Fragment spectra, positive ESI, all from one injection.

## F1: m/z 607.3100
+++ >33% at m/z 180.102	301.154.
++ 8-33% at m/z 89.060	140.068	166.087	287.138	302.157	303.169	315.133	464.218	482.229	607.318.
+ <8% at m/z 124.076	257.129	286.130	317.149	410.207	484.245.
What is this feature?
Ion C33H43N4O7+, likely [M+H]+ of C33H42N4O7; structure open. Confidence 0.95. Retention time: 3.4 min.
Peak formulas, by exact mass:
  124.076 C7H10NO+
  166.087 C9H12NO2+
  180.102 C10H14NO2+
  257.129 C15H17N2O2+
  286.130 C13H20NO6+
  287.138 C16H19N2O3+
  301.154 C17H21N2O3+
  315.133 C17H19N2O4+
  317.149 C17H21N2O4+
  410.207 C23H28N3O4+
  464.218 C26H30N3O5+
  607.318 C33H43N4O7+ (precursor)

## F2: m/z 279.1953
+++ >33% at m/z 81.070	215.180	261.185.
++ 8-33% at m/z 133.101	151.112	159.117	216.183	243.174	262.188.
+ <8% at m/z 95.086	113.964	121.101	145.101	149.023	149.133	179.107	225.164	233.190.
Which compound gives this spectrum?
The ion is C17H27O3+. Confidence 0.99. Retention time: 3.5 min.
Peak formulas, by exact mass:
  81.070 C6H9+
  95.086 C7H11+
  121.101 C9H13+
  133.101 C10H13+
  145.101 C11H13+
  149.133 C11H17+
  151.112 C10H15O+
  159.117 C12H15+
  179.107 C11H15O2+
  215.180 C16H23+
  225.164 C17H21+
  233.190 C16H25O+
  243.174 C17H23O+
  261.185 C17H25O2+

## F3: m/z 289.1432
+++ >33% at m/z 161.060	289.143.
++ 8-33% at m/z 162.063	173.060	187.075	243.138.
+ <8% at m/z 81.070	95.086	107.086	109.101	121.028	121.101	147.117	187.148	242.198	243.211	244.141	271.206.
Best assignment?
Ion C17H21O4+, likely [M+H]+ of C17H20O4; structure open. Class: Prenol lipids. Confidence 0.97. Retention time: 3.8 min.
Peak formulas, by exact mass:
  95.086 C7H11+
  161.060 C10H9O2+
  173.060 C11H9O2+
  187.075 C12H11O2+
  243.138 C16H19O2+
  289.143 C17H21O4+ (precursor)
Chance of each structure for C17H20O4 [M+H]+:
  0.44 CC1(C(=O)O)CCCC2(C)c3ccc(O)cc3C(=O)CC12
  0.56 none of these

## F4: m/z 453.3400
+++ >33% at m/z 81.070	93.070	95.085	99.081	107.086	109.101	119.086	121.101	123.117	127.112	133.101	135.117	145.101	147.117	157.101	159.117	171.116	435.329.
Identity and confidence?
The ion is C30H45O3+. Confidence 1.00. Retention time: 3.3 min.
Peak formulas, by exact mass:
  81.070 C6H9+
  93.070 C7H9+
  95.085 C7H11+
  99.081 C6H11O+
  107.086 C8H11+
  109.101 C8H13+
  119.086 C9H11+
  121.101 C9H13+
  123.117 C9H15+
  127.112 C8H15O+
  133.101 C10H13+
  135.117 C10H15+
  145.101 C11H13+
  147.117 C11H15+
  157.101 C12H13+
  159.117 C12H15+
  171.116 C13H15+
  435.329 C30H43O2+

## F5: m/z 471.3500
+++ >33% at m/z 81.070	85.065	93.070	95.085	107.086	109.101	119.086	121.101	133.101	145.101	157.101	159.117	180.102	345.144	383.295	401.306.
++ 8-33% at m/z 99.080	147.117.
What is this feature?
The ion is C30H47O4+. Another ion of the same compound would help confirm this. Confidence 0.90. Retention time: 3.3 min.
Peak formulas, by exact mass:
  81.070 C6H9+
  85.065 C5H9O+
  93.070 C7H9+
  95.085 C7H11+
  99.080 C6H11O+
  107.086 C8H11+
  109.101 C8H13+
  119.086 C9H11+
  121.101 C9H13+
  133.101 C10H13+
  145.101 C11H13+
  147.117 C11H15+
  157.101 C12H13+
  159.117 C12H15+
  383.295 C26H39O2+
  401.306 C26H41O3+

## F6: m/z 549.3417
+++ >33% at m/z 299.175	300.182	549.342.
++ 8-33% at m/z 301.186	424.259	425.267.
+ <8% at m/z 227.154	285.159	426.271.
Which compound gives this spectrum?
Unassigned. Retention time: 3.7 min.

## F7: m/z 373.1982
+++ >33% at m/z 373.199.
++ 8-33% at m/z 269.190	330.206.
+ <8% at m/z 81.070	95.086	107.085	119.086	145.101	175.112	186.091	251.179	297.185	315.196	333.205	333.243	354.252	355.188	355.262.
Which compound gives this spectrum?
Ion C20H30NaO5+, likely [M+Na]+ of C20H30O5; structure open. Confidence 0.95. Retention time: 3.4 min.
Peak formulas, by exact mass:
  81.070 C6H9+
  95.086 C7H11+
  107.085 C8H11+
  119.086 C9H11+
  145.101 C11H13+
  175.112 C12H15O+
  251.179 C19H23+
  315.196 C20H27O3+
  355.188 C20H28NaO4+
  373.199 C20H30NaO5+ (precursor)

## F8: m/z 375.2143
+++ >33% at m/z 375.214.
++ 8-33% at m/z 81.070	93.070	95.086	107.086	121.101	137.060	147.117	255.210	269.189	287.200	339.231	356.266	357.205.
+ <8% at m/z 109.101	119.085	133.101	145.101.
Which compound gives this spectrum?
Ion C20H32NaO5+, likely [M+Na]+ of C20H32O5; structure open. Confidence 0.98. Retention time: 3.6 min.
Peak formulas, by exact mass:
  81.070 C6H9+
  93.070 C7H9+
  95.086 C7H11+
  107.086 C8H11+
  109.101 C8H13+
  119.085 C9H11+
  121.101 C9H13+
  133.101 C10H13+
  137.060 C8H9O2+
  145.101 C11H13+
  147.117 C11H15+
  357.205 C20H30NaO4+
  375.214 C20H32NaO5+ (precursor)

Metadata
Species: Rattus norvegicus
Instrument: Q Exactive
Material: feces
Dataset: ONR RatStudy
